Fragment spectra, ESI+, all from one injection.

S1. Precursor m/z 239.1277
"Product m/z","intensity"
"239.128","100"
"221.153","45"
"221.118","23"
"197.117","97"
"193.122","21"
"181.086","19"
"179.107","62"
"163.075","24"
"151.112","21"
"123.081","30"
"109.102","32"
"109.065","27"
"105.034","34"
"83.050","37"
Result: Likely formula C13H18O4 ([M+H]+, ion C13H19O4+). Estimated probability 0.96. It comes off at 7.5 min.
Peak formulas, by exact mass: 239.128 C13H19O4+ (precursor); 221.118 C13H17O3+ (loss of H2O); 197.117 C11H17O3+ (loss of C2H2O); 193.122 C12H17O2+ (loss of CH2O2); 181.086 C10H13O3+ (loss of C3H6O); 179.107 C11H15O2+ (loss of C2H4O2); 163.075 C10H11O2+ (loss of C3H8O2); 151.112 C10H15O+ (loss of C3H4O3); 123.081 C8H11O+; 109.102 C8H13+; 109.065 C7H9O+; 105.034 C7H5O+; 83.050 C5H7O+

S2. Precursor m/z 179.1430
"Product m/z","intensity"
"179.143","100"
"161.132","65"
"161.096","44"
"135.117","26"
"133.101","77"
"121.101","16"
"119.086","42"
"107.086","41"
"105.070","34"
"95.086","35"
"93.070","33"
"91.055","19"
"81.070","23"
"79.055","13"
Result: Composition C12H19O+; not identified further. Estimated probability 1.00. It comes off at 7.6 min.
Peak formulas, by exact mass: 179.143 C12H19O+ (precursor); 161.132 C12H17+ (loss of H2O); 135.117 C10H15+ (loss of C2H4O); 119.086 C9H11+ (loss of C3H8O); 107.086 C8H11+ (loss of C4H8O); 105.070 C8H9+ (loss of C4H10O); 95.086 C7H11+ (loss of C5H8O); 93.070 C7H9+ (loss of C5H10O); 91.055 C7H7+ (loss of C5H12O); 81.070 C6H9+ (loss of C6H10O); 79.055 C6H7+

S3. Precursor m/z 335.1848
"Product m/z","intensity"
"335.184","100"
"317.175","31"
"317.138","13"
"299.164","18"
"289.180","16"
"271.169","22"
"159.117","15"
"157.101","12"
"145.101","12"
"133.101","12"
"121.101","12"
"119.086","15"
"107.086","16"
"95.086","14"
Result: Unassigned. It comes off at 7.6 min.

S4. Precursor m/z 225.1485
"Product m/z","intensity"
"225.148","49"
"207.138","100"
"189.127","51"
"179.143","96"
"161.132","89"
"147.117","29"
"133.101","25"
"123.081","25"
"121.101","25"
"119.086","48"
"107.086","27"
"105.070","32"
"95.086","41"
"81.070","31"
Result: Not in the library, but it fragments like 3,4-Dimethyl-5-pentyl-2-furanpropanoic acid (CCCCCc1oc(CCC(=O)O)c(C)c1C) offset by -14.0157 = -CH2. Formula C13H20O3, [M+H]+. The scaffold is a hypothesis. It comes off at 7.6 min.
Peak formulas, by exact mass: 225.148 C13H21O3+ (precursor); 207.138 C13H19O2+ (loss of H2O); 189.127 C13H17O+ (loss of 2 H2O); 179.143 C12H19O+ (loss of CH2O2); 161.132 C12H17+ (loss of CH2O2 + H2O); 147.117 C11H15+ (loss of C2H6O3); 123.081 C8H11O+; 119.086 C9H11+; 107.086 C8H11+; 105.070 C8H9+; 95.086 C7H11+; 81.070 C6H9+

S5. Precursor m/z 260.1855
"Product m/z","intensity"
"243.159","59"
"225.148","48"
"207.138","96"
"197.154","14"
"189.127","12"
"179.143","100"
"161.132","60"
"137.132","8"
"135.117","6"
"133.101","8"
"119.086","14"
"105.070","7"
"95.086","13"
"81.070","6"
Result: Likely formula C13H22O4 ([M+NH4]+, ion C13H26NO4+). Estimated probability 0.98. It comes off at 7.6 min.
Peak formulas, by exact mass: 243.159 C13H23O4+ (loss of NH3); 225.148 C13H21O3+ (loss of H2O + NH3); 207.138 C13H19O2+ (loss of 2 H2O + NH3); 197.154 C12H21O2+ (loss of CH5NO2); 189.127 C13H17O+ (loss of H9NO3); 179.143 C12H19O+ (loss of CH7NO3); 161.132 C12H17+ (loss of CH9NO4); 137.132 C10H17+; 135.117 C10H15+; 119.086 C9H11+; 105.070 C8H9+; 95.086 C7H11+; 81.070 C6H9+

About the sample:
Source given for the study: environmental samples
MS platform: Q Exactive
Sample: storage ph: 2; time: 20 h; treatment: xenobiotic mix spike; material: seawater extracted on PPL resin; dose: 1 ng; setting: coastal seawater pier
Project: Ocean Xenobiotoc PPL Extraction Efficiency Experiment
Tags: DOM, Xenobiotics, PPL Solid Phase Extraction, Extraction Efficiency, Non-Targeted Screening
